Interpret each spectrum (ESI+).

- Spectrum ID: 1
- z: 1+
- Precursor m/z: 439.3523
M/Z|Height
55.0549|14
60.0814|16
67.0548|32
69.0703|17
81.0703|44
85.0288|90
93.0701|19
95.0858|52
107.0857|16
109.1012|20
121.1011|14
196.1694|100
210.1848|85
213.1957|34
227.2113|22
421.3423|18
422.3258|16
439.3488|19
Composition C25H47N2O4+; not identified further. RT = 164 s.
Annotated peaks: 55.0549 = C4H7+; 60.0814 = C3H10N+; 67.0548 = C5H7+; 69.0703 = C5H9+; 81.0703 = C6H9+; 85.0288 = C4H5O2+; 93.0701 = C7H9+; 95.0858 = C7H11+; 107.0857 = C8H11+; 109.1012 = C8H13+; 121.1011 = C9H13+; 196.1694 = C12H22NO+; 210.1848 = C13H24NO+; 213.1957 = C12H25N2O+; 227.2113 = C13H27N2O+; 421.3423 = C25H45N2O3+ (loss of H2O); 422.3258 = C25H44NO4+ (loss of NH3); 439.3488 = C25H47N2O4+ (precursor)

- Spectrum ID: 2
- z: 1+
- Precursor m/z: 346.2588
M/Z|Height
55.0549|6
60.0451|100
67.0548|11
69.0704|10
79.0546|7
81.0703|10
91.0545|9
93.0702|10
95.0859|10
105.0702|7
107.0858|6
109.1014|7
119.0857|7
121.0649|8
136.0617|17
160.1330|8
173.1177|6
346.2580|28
Composition C18H36NO5+; not identified further. RT = 149 s.
Annotated peaks: 55.0549 = C4H7+; 60.0451 = C2H6NO+; 67.0548 = C5H7+; 69.0704 = C5H9+; 79.0546 = C6H7+; 81.0703 = C6H9+; 91.0545 = C7H7+; 93.0702 = C7H9+; 95.0859 = C7H11+; 105.0702 = C8H9+; 107.0858 = C8H11+; 109.1014 = C8H13+; 119.0857 = C9H11+; 121.0649 = C8H9O+; 160.1330 = C8H18NO2+ (loss of C10H18O3); 173.1177 = C9H17O3+ (loss of C9H19NO2); 346.2580 = C18H36NO5+ (precursor)

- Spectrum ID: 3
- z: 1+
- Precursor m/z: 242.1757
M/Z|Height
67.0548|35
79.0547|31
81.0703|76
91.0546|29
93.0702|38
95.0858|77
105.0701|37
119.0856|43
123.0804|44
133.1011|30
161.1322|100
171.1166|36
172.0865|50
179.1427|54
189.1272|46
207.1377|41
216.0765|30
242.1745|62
Composition C13H24NO3+; not identified further. RT = 144 s.
Annotated peaks: 67.0548 = C5H7+ (loss of C8H17NO3); 79.0547 = C6H7+ (loss of C7H17NO3); 81.0703 = C6H9+ (loss of C7H15NO3); 91.0546 = C7H7+ (loss of C6H17NO3); 93.0702 = C7H9+ (loss of C6H15NO3); 95.0858 = C7H11+ (loss of C6H13NO3); 105.0701 = C8H9+ (loss of C5H15NO3); 119.0856 = C9H11+ (loss of C4H13NO3); 123.0804 = C8H11O+ (loss of C5H13NO2); 133.1011 = C10H13+ (loss of C3H11NO3); 161.1322 = C12H17+ (loss of CH7NO3); 171.1166 = C13H15+ (loss of H9NO3); 179.1427 = C12H19O+ (loss of CH5NO2); 189.1272 = C13H17O+ (loss of 2 H2O + NH3); 207.1377 = C13H19O2+ (loss of H2O + NH3); 242.1745 = C13H24NO3+ (precursor)

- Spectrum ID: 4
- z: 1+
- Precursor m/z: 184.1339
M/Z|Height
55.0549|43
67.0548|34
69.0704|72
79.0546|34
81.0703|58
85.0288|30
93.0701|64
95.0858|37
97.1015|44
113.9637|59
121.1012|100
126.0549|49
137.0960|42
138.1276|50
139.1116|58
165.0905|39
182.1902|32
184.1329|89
Composition C10H18NO2+; not identified further. RT = 144 s.
Annotated peaks: 55.0549 = C4H7+ (loss of C6H11NO2); 67.0548 = C5H7+ (loss of C5H11NO2); 69.0704 = C5H9+ (loss of C5H9NO2); 79.0546 = C6H7+ (loss of C4H11NO2); 81.0703 = C6H9+ (loss of C4H9NO2); 85.0288 = C4H5O2+ (loss of C6H13N); 93.0701 = C7H9+ (loss of C3H9NO2); 95.0858 = C7H11+ (loss of C3H7NO2); 97.1015 = C7H13+ (loss of C3H5NO2); 121.1012 = C9H13+ (loss of CH5NO2); 126.0549 = C6H8NO2+ (loss of C4H10); 137.0960 = C9H13O+ (loss of CH5NO); 138.1276 = C9H16N+ (loss of CH2O2); 139.1116 = C9H15O+ (loss of CH3NO); 184.1329 = C10H18NO2+ (precursor)

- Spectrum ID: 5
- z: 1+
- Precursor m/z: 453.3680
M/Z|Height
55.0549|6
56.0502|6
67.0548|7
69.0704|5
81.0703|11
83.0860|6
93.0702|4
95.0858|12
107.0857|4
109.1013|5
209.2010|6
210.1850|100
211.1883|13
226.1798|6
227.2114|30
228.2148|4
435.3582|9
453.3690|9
Ion formula probably C26H49N2O4+. RT = 166 s.
Annotated peaks: 55.0549 = C4H7+; 56.0502 = C3H6N+; 67.0548 = C5H7+; 69.0704 = C5H9+; 81.0703 = C6H9+; 83.0860 = C6H11+; 93.0702 = C7H9+; 95.0858 = C7H11+; 107.0857 = C8H11+; 109.1013 = C8H13+; 209.2010 = C13H25N2+; 210.1850 = C13H24NO+; 226.1798 = C13H24NO2+; 227.2114 = C13H27N2O+; 435.3582 = C26H47N2O3+ (loss of H2O); 453.3690 = C26H49N2O4+ (precursor)

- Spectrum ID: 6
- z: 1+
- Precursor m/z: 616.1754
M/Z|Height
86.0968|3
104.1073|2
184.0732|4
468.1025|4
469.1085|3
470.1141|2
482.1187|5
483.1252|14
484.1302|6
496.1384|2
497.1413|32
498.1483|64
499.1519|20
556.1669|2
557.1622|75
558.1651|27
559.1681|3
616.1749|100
No confident match or formula. RT = 168 s

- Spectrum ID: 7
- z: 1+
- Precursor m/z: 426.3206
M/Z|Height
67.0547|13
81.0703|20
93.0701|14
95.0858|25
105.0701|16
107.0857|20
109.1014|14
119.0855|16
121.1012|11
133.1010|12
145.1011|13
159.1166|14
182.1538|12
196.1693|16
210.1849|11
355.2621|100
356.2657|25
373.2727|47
Composition C24H44NO5+; not identified further. Class: Steroids and steroid derivatives. RT = 163 s.
Annotated peaks: 67.0547 = C5H7+; 81.0703 = C6H9+; 93.0701 = C7H9+; 95.0858 = C7H11+; 105.0701 = C8H9+; 107.0857 = C8H11+; 109.1014 = C8H13+; 119.0855 = C9H11+; 121.1012 = C9H13+; 133.1010 = C10H13+; 145.1011 = C11H13+; 159.1166 = C12H15+; 182.1538 = C11H20NO+; 196.1693 = C12H22NO+; 210.1849 = C13H24NO+; 355.2621 = C24H35O2+ (loss of H9NO3); 373.2727 = C24H37O3+ (loss of 2 H2O + NH3)

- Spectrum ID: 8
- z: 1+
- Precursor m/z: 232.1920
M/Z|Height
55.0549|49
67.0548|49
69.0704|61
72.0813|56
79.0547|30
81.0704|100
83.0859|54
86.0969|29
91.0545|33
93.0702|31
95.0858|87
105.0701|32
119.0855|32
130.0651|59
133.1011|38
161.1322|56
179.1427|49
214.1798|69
Composition C12H26NO3+; not identified further. RT = 139 s.
Annotated peaks: 55.0549 = C4H7+ (loss of C8H19NO3); 67.0548 = C5H7+ (loss of C7H19NO3); 69.0704 = C5H9+ (loss of C7H17NO3); 72.0813 = C4H10N+ (loss of C8H16O3); 79.0547 = C6H7+ (loss of C6H19NO3); 81.0704 = C6H9+ (loss of C6H17NO3); 83.0859 = C6H11+ (loss of C6H15NO3); 86.0969 = C5H12N+ (loss of C7H14O3); 91.0545 = C7H7+ (loss of C5H19NO3); 93.0702 = C7H9+ (loss of C5H17NO3); 95.0858 = C7H11+ (loss of C5H15NO3); 105.0701 = C8H9+ (loss of C4H17NO3); 119.0855 = C9H11+ (loss of C3H15NO3); 133.1011 = C10H13+ (loss of C2H13NO3); 161.1322 = C12H17+ (loss of H9NO3); 179.1427 = C12H19O+ (loss of 2 H2O + NH3); 214.1798 = C12H24NO2+ (loss of H2O)

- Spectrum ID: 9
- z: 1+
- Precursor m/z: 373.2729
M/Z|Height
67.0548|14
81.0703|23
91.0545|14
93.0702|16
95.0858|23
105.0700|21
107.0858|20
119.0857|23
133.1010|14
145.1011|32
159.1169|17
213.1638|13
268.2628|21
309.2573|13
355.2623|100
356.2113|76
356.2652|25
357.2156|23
Composition C24H37O3+; not identified further. RT = 167 s.
Annotated peaks: 67.0548 = C5H7+; 81.0703 = C6H9+; 91.0545 = C7H7+; 93.0702 = C7H9+; 95.0858 = C7H11+; 105.0700 = C8H9+; 107.0858 = C8H11+; 119.0857 = C9H11+; 133.1010 = C10H13+; 145.1011 = C11H13+; 159.1169 = C12H15+; 213.1638 = C16H21+ (loss of C8H16O3); 309.2573 = C23H33+ (loss of CH2O2 + H2O); 355.2623 = C24H35O2+ (loss of H2O)

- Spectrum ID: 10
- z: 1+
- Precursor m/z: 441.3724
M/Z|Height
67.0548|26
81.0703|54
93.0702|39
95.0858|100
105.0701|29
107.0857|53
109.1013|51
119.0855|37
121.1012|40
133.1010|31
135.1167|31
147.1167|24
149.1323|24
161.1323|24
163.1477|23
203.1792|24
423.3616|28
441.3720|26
Composition C30H49O2+; not identified further. Class: Prenol lipids. RT = 160 s.
Annotated peaks: 67.0548 = C5H7+; 81.0703 = C6H9+; 93.0702 = C7H9+; 95.0858 = C7H11+; 105.0701 = C8H9+; 107.0857 = C8H11+; 109.1013 = C8H13+; 119.0855 = C9H11+; 121.1012 = C9H13+; 133.1010 = C10H13+; 135.1167 = C10H15+; 147.1167 = C11H15+; 149.1323 = C11H17+; 161.1323 = C12H17+; 163.1477 = C12H19+; 203.1792 = C15H23+; 423.3616 = C30H47O+ (loss of H2O); 441.3720 = C30H49O2+ (precursor)

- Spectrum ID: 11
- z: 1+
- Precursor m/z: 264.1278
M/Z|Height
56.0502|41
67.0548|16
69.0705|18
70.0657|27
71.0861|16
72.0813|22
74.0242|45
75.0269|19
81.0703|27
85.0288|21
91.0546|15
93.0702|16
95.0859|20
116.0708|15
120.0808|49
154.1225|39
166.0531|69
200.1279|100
Likely formula C11H21NO4S ([M+H]+, ion C11H22NO4S+). Class: Carboxylic acids and derivatives. RT = 140 s.
Annotated peaks: 56.0502 = C3H6N+; 67.0548 = C5H7+ (loss of C6H15NO4S); 69.0705 = C5H9+ (loss of C6H13NO4S); 70.0657 = C4H8N+ (loss of C7H14O4S); 71.0861 = C5H11+ (loss of C6H11NO4S); 72.0813 = C4H10N+ (loss of C7H12O4S); 74.0242 = C2H4NO2+ (loss of C9H18O2S); 81.0703 = C6H9+ (loss of C5H13NO4S); 85.0288 = C4H5O2+ (loss of C7H17NO2S); 91.0546 = C7H7+ (loss of C4H15NO4S); 93.0702 = C7H9+ (loss of C4H13NO4S); 95.0859 = C7H11+ (loss of C4H11NO4S); 116.0708 = C5H10NO2+ (loss of C6H12O2S); 120.0808 = C8H10N+ (loss of C3H12O4S); 154.1225 = C9H16NO+ (loss of C2H6O3S); 166.0531 = C5H12NO3S+ (loss of C6H10O); 200.1279 = C10H18NO3+ (loss of CH4OS)

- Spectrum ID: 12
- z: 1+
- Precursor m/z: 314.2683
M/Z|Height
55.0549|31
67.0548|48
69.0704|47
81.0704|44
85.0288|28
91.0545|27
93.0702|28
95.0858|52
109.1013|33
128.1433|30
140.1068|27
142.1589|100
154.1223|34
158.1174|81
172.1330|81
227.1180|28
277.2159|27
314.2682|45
Composition C18H36NO3+; not identified further. RT = 157 s.
Annotated peaks: 55.0549 = C4H7+; 67.0548 = C5H7+; 69.0704 = C5H9+; 81.0704 = C6H9+; 85.0288 = C4H5O2+; 91.0545 = C7H7+; 93.0702 = C7H9+; 95.0858 = C7H11+; 109.1013 = C8H13+; 128.1433 = C8H18N+ (loss of C10H18O3); 140.1068 = C8H14NO+ (loss of C10H22O2); 142.1589 = C9H20N+ (loss of C9H16O3); 154.1223 = C9H16NO+ (loss of C9H20O2); 158.1174 = C8H16NO2+ (loss of C10H20O); 172.1330 = C9H18NO2+ (loss of C9H18O); 314.2682 = C18H36NO3+ (precursor)

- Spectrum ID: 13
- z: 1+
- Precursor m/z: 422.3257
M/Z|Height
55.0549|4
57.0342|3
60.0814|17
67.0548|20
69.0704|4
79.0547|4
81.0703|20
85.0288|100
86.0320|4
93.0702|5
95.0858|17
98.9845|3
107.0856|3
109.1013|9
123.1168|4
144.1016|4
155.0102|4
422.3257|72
acylcarnitine; CAR 18:3; C25H43NO4; [M+H]+. Double-bond position and branching are not determined. RT = 171 s.
Annotated peaks: 60.0814 = C3H10N+; 67.0548 = C5H7+; 79.0547 = C6H7+; 81.0703 = C6H9+; 85.0288 = C4H5O2+; 93.0702 = C7H9+; 95.0858 = C7H11+; 109.1013 = C8H13+; 422.3257 = C25H44NO4+ (precursor)

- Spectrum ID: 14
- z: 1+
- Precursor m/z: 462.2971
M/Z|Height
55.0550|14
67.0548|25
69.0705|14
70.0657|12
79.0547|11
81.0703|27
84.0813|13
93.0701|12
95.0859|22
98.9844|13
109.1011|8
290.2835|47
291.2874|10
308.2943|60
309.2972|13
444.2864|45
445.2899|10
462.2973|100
Composition C23H45NO6P+; not identified further. Class: Glycerophospholipids. RT = 175 s.
Annotated peaks: 55.0550 = C4H7+; 67.0548 = C5H7+; 69.0705 = C5H9+; 70.0657 = C4H8N+; 79.0547 = C6H7+; 81.0703 = C6H9+; 84.0813 = C5H10N+; 93.0701 = C7H9+; 95.0859 = C7H11+; 98.9844 = H4O4P+; 109.1011 = C8H13+; 290.2835 = C20H36N+ (loss of C3H9O6P); 308.2943 = C20H38NO+ (loss of C3H7O5P); 444.2864 = C23H43NO5P+ (loss of H2O); 462.2973 = C23H45NO6P+ (precursor)

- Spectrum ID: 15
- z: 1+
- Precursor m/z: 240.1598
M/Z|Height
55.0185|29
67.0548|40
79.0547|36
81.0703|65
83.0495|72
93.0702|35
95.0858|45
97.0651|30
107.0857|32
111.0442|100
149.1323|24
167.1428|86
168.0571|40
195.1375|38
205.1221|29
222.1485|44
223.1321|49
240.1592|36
Composition C13H22NO3+; not identified further. RT = 145 s.
Annotated peaks: 55.0185 = C3H3O+ (loss of C10H19NO2); 67.0548 = C5H7+ (loss of C8H15NO3); 79.0547 = C6H7+ (loss of C7H15NO3); 81.0703 = C6H9+ (loss of C7H13NO3); 83.0495 = C5H7O+ (loss of C8H15NO2); 93.0702 = C7H9+ (loss of C6H13NO3); 95.0858 = C7H11+ (loss of C6H11NO3); 97.0651 = C6H9O+ (loss of C7H13NO2); 107.0857 = C8H11+ (loss of C5H11NO3); 111.0442 = C6H7O2+ (loss of C7H15NO); 149.1323 = C11H17+ (loss of C2H5NO3); 167.1428 = C11H19O+ (loss of C2H3NO2); 195.1375 = C12H19O2+ (loss of CH3NO); 205.1221 = C13H17O2+ (loss of H2O + NH3); 222.1485 = C13H20NO2+ (loss of H2O); 240.1592 = C13H22NO3+ (precursor)

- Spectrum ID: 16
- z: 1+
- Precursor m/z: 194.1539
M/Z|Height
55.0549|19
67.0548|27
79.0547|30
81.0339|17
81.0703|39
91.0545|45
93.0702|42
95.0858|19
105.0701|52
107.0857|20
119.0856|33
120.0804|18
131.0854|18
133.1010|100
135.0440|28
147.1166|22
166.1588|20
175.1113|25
Ion formula probably C12H20NO+. RT = 154 s.
Annotated peaks: 55.0549 = C4H7+ (loss of C8H13NO); 67.0548 = C5H7+ (loss of C7H13NO); 79.0547 = C6H7+ (loss of C6H13NO); 81.0339 = C5H5O+ (loss of C7H15N); 81.0703 = C6H9+ (loss of C6H11NO); 91.0545 = C7H7+ (loss of C5H13NO); 93.0702 = C7H9+ (loss of C5H11NO); 95.0858 = C7H11+ (loss of C5H9NO); 105.0701 = C8H9+ (loss of C4H11NO); 107.0857 = C8H11+ (loss of C4H9NO); 119.0856 = C9H11+ (loss of C3H9NO); 120.0804 = C8H10N+ (loss of C4H10O); 131.0854 = C10H11+ (loss of C2H9NO); 133.1010 = C10H13+ (loss of C2H7NO); 147.1166 = C11H15+ (loss of CH5NO); 166.1588 = C11H20N+ (loss of CO)

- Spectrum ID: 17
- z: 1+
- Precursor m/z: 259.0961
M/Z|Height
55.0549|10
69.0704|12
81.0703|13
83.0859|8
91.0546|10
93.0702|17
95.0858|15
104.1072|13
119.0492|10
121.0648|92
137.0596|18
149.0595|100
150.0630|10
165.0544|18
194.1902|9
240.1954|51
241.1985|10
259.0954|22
C15H14O4, seen as [M+H]+; assigned to O-Desmethylangolensin, CC(C(=O)c1ccc(O)cc1O)c1ccc(O)cc1. Class: Stilbenes. RT = 159 s.
Annotated peaks: 55.0549 = C4H7+; 69.0704 = C5H9+ (loss of C10H6O4); 81.0703 = C6H9+ (loss of C9H6O4); 91.0546 = C7H7+ benzyl/tropylium; 93.0702 = C7H9+ (loss of C8H6O4); 95.0858 = C7H11+ (loss of C8H4O4); 119.0492 = C8H7O+ (loss of C7H8O3); 121.0648 = C8H9O+ (loss of C7H6O3); 137.0596 = C8H9O2+ (loss of C7H6O2); 149.0595 = C9H9O2+ (loss of C6H6O2); 165.0544 = C9H9O3+ (loss of C6H6O); 259.0954 = C15H15O4+ (precursor)
Candidates for C15H14O4 [M+H]+, with the chance of each: 0.93 O-Desmethylangolensin, CC(C(=O)c1ccc(O)cc1O)c1ccc(O)cc1; 0.07 other

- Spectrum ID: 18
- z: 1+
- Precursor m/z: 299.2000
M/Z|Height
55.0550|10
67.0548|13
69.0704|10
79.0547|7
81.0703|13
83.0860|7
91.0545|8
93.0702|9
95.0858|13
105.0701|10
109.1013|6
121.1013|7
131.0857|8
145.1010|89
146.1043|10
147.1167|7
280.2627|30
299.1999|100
Composition C20H27O2+; not identified further. RT = 168 s.
Annotated peaks: 55.0550 = C4H7+; 67.0548 = C5H7+; 69.0704 = C5H9+; 79.0547 = C6H7+; 81.0703 = C6H9+; 83.0860 = C6H11+; 91.0545 = C7H7+; 93.0702 = C7H9+; 95.0858 = C7H11+; 105.0701 = C8H9+ (loss of C12H18O2); 109.1013 = C8H13+ (loss of C12H14O2); 121.1013 = C9H13+ (loss of C11H14O2); 131.0857 = C10H11+ (loss of C10H16O2); 145.1010 = C11H13+ (loss of C9H14O2); 147.1167 = C11H15+ (loss of C9H12O2); 299.1999 = C20H27O2+ (precursor)
Candidates, with the chance of each: 0.24 CC(C)(O)c1ccc2c(c1)CCC1C(C)(C(=O)O)CCCC21C as [M+H-H2O]+; 0.05 C=CCc1ccc2c(c1)CCC1C(C)(C(=O)O)CCCC21C as [M+H]+; 0.04 3,4-didehydroretinoic acid, CC(C=CC1=C(C)C=CCC1(C)C)=CC=CC(C)=CC(=O)O as [M+H]+; 0.67 other

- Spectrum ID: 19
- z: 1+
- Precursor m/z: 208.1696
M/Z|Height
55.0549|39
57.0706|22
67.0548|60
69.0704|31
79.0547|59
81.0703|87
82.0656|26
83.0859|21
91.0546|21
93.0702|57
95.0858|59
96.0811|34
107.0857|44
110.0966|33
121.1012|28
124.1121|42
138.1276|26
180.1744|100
Composition C13H22NO+; not identified further. RT = 157 s.
Annotated peaks: 55.0549 = C4H7+ (loss of C9H15NO); 57.0706 = C4H9+ (loss of C9H13NO); 67.0548 = C5H7+ (loss of C8H15NO); 69.0704 = C5H9+ (loss of C8H13NO); 79.0547 = C6H7+ (loss of C7H15NO); 81.0703 = C6H9+ (loss of C7H13NO); 82.0656 = C5H8N+ (loss of C8H14O); 83.0859 = C6H11+ (loss of C7H11NO); 91.0546 = C7H7+ (loss of C6H15NO); 93.0702 = C7H9+ (loss of C6H13NO); 95.0858 = C7H11+ (loss of C6H11NO); 96.0811 = C6H10N+ (loss of C7H12O); 107.0857 = C8H11+ (loss of C5H11NO); 110.0966 = C7H12N+ (loss of C6H10O); 121.1012 = C9H13+ (loss of C4H9NO); 124.1121 = C8H14N+ (loss of C5H8O); 138.1276 = C9H16N+ (loss of C4H6O); 180.1744 = C12H22N+ (loss of CO)

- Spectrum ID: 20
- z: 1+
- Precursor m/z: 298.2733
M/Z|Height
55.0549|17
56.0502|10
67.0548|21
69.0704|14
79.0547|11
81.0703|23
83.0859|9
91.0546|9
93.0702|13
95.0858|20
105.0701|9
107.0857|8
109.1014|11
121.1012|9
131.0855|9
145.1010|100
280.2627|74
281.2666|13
Composition C18H36NO2+; not identified further. RT = 166 s.
Annotated peaks: 55.0549 = C4H7+; 56.0502 = C3H6N+; 67.0548 = C5H7+; 69.0704 = C5H9+; 79.0547 = C6H7+; 81.0703 = C6H9+; 83.0859 = C6H11+; 91.0546 = C7H7+; 93.0702 = C7H9+; 95.0858 = C7H11+; 105.0701 = C8H9+ (loss of C10H27NO2); 107.0857 = C8H11+ (loss of C10H25NO2); 109.1014 = C8H13+ (loss of C10H23NO2); 121.1012 = C9H13+ (loss of C9H23NO2); 131.0855 = C10H11+ (loss of C8H25NO2); 145.1010 = C11H13+ (loss of C7H23NO2); 280.2627 = C18H34NO+ (loss of H2O)

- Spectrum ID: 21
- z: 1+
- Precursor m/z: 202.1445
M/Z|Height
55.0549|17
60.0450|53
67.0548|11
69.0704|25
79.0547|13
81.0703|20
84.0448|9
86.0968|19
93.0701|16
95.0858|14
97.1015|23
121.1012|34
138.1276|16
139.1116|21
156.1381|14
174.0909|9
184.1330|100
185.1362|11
Ion formula probably C10H20NO3+. RT = 144 s.
Annotated peaks: 55.0549 = C4H7+ (loss of C6H13NO3); 60.0450 = C2H6NO+ (loss of C8H14O2); 67.0548 = C5H7+ (loss of C5H13NO3); 69.0704 = C5H9+ (loss of C5H11NO3); 79.0547 = C6H7+ (loss of C4H13NO3); 81.0703 = C6H9+ (loss of C4H11NO3); 84.0448 = C4H6NO+ (loss of C6H14O2); 86.0968 = C5H12N+ (loss of C5H8O3); 93.0701 = C7H9+ (loss of C3H11NO3); 95.0858 = C7H11+ (loss of C3H9NO3); 97.1015 = C7H13+ (loss of C3H7NO3); 121.1012 = C9H13+ (loss of CH7NO3); 138.1276 = C9H16N+ (loss of CH2O2 + H2O); 139.1116 = C9H15O+ (loss of CH5NO2); 156.1381 = C9H18NO+ (loss of CH2O2); 184.1330 = C10H18NO2+ (loss of H2O)

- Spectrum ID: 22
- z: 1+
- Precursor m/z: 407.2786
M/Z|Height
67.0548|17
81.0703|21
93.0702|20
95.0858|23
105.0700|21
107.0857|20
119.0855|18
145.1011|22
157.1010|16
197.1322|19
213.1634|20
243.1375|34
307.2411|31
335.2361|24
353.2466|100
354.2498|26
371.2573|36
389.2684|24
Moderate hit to 3-alpha-7-beta-12-keto, CC(CCC(=O)O)C1CCC2C3C(O)CC4CC(O)CCC4(C)C3CC(=O)C12C; C24H38O5 as [M+H]+. The formula is firmer than the structure. RT = 159 s.
Annotated peaks: 81.0703 = C6H9+; 93.0702 = C7H9+; 95.0858 = C7H11+; 105.0700 = C8H9+; 107.0857 = C8H11+; 119.0855 = C9H11+; 145.1011 = C11H13+; 157.1010 = C12H13+; 197.1322 = C15H17+; 213.1634 = C16H21+ (loss of C8H18O5); 335.2361 = C24H31O+ (loss of H8O4); 353.2466 = C24H33O2+ (loss of 3 H2O); 371.2573 = C24H35O3+ (loss of 2 H2O); 389.2684 = C24H37O4+ (loss of H2O)

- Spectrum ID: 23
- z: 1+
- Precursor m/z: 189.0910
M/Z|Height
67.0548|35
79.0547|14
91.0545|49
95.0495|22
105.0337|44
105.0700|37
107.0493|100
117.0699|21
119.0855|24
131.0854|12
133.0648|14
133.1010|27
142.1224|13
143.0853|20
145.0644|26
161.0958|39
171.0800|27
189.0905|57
Composition C12H13O2+; not identified further. RT = 155 s.
Annotated peaks: 67.0548 = C5H7+ (loss of C7H6O2); 79.0547 = C6H7+ (loss of C6H6O2); 91.0545 = C7H7+ (loss of C5H6O2); 95.0495 = C6H7O+ (loss of C6H6O); 105.0337 = C7H5O+ (loss of C5H8O); 105.0700 = C8H9+ (loss of C4H4O2); 107.0493 = C7H7O+ (loss of C5H6O); 117.0699 = C9H9+ (loss of C3H4O2); 119.0855 = C9H11+ (loss of C3H2O2); 131.0854 = C10H11+ (loss of C2H2O2); 133.0648 = C9H9O+ (loss of C3H4O); 133.1010 = C10H13+ (loss of C2O2); 143.0853 = C11H11+ (loss of CH2O2); 145.0644 = C10H9O+ (loss of C2H4O); 161.0958 = C11H13O+ (loss of CO); 171.0800 = C12H11O+ (loss of H2O); 189.0905 = C12H13O2+ (precursor)

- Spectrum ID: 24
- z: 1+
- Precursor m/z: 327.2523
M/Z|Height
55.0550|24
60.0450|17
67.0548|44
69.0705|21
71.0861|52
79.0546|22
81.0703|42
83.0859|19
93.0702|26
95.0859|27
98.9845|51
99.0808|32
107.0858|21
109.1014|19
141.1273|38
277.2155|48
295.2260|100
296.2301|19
Likely formula C19H34O4 ([M+H]+, ion C19H35O4+). RT = 172 s.
Annotated peaks: 55.0550 = C4H7+; 67.0548 = C5H7+; 69.0705 = C5H9+; 71.0861 = C5H11+; 79.0546 = C6H7+; 81.0703 = C6H9+; 83.0859 = C6H11+; 93.0702 = C7H9+; 95.0859 = C7H11+; 99.0808 = C6H11O+; 107.0858 = C8H11+; 109.1014 = C8H13+; 141.1273 = C9H17O+ (loss of C10H18O3); 277.2155 = C18H29O2+ (loss of CH6O2); 295.2260 = C18H31O3+ (loss of CH4O)

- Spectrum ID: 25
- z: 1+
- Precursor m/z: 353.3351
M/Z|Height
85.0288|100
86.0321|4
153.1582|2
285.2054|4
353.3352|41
No confident match or formula. RT = 164 s

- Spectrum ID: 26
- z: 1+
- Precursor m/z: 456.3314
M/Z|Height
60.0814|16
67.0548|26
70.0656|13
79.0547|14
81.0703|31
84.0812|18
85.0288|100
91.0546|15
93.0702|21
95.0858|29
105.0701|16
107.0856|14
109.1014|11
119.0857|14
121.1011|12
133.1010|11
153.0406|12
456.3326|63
[M+H]+ of CAR 18:2;O2, C25H45NO6 (rule-based lipid annotation). RT = 159 s.
Annotated peaks: 60.0814 = C3H10N+; 67.0548 = C5H7+; 70.0656 = C4H8N+; 79.0547 = C6H7+; 81.0703 = C6H9+; 84.0812 = C5H10N+; 85.0288 = C4H5O2+; 91.0546 = C7H7+; 93.0702 = C7H9+; 95.0858 = C7H11+; 105.0701 = C8H9+; 107.0856 = C8H11+; 109.1014 = C8H13+; 119.0857 = C9H11+; 121.1011 = C9H13+; 133.1010 = C10H13+; 153.0406 = C4H9O6+; 456.3326 = C25H46NO6+ (precursor)

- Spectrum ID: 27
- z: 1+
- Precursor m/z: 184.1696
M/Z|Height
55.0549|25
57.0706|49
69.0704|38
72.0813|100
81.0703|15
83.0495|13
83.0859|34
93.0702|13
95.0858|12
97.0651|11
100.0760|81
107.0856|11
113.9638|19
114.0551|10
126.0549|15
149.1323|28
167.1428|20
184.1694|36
Ion formula probably C11H22NO+. RT = 153 s.
Annotated peaks: 55.0549 = C4H7+ (loss of C7H15NO); 57.0706 = C4H9+ (loss of C7H13NO); 69.0704 = C5H9+ (loss of C6H13NO); 72.0813 = C4H10N+ (loss of C7H12O); 81.0703 = C6H9+ (loss of C5H13NO); 83.0495 = C5H7O+ (loss of C6H15N); 83.0859 = C6H11+ (loss of C5H11NO); 93.0702 = C7H9+ (loss of C4H13NO); 95.0858 = C7H11+ (loss of C4H11NO); 97.0651 = C6H9O+ (loss of C5H13N); 100.0760 = C5H10NO+ (loss of C6H12); 107.0856 = C8H11+ (loss of C3H11NO); 149.1323 = C11H17+ (loss of H2O + NH3); 167.1428 = C11H19O+ (loss of NH3); 184.1694 = C11H22NO+ (precursor)

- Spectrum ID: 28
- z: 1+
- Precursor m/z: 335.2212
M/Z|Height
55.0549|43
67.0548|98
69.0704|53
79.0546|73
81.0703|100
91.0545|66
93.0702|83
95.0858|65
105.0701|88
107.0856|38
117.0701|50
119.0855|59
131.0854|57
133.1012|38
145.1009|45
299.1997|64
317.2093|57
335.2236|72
Composition C20H31O4+; not identified further. RT = 160 s.
Annotated peaks: 55.0549 = C4H7+; 67.0548 = C5H7+; 69.0704 = C5H9+; 79.0546 = C6H7+; 81.0703 = C6H9+; 91.0545 = C7H7+; 93.0702 = C7H9+; 95.0858 = C7H11+; 105.0701 = C8H9+; 107.0856 = C8H11+; 117.0701 = C9H9+; 119.0855 = C9H11+; 131.0854 = C10H11+; 133.1012 = C10H13+; 145.1009 = C11H13+ (loss of C9H18O4); 299.1997 = C20H27O2+ (loss of 2 H2O); 335.2236 = C20H31O4+ (precursor)

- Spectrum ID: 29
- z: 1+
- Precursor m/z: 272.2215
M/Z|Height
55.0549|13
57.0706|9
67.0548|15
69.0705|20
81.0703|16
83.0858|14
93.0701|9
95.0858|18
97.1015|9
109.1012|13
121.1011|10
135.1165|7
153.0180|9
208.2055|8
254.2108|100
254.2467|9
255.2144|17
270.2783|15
Likely formula C15H29NO3 ([M+H]+, ion C15H30NO3+). RT = 164 s.
Annotated peaks: 55.0549 = C4H7+; 57.0706 = C4H9+; 67.0548 = C5H7+; 69.0705 = C5H9+; 81.0703 = C6H9+ (loss of C9H21NO3); 83.0858 = C6H11+ (loss of C9H19NO3); 93.0701 = C7H9+ (loss of C8H21NO3); 95.0858 = C7H11+ (loss of C8H19NO3); 97.1015 = C7H13+ (loss of C8H17NO3); 109.1012 = C8H13+ (loss of C7H17NO3); 121.1011 = C9H13+ (loss of C6H17NO3); 135.1165 = C10H15+ (loss of C5H15NO3); 208.2055 = C14H26N+ (loss of CH2O2 + H2O); 254.2108 = C15H28NO2+ (loss of H2O)
Candidates for C15H29NO3 [M+H]+, with the chance of each: 0.16 15-amino-15-oxopentadecanoic acid, NC(=O)CCCCCCCCCCCCCC(=O)O (in silico); 0.84 other

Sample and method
Sample origin: Mus musculus
Instrument: Q Exactive Plus
Strain: C3H/HeJ
Material: oesophagus
Treatment: infected, carnitine
Time: 17 days after infection
Health: acute Chagas disease
Method: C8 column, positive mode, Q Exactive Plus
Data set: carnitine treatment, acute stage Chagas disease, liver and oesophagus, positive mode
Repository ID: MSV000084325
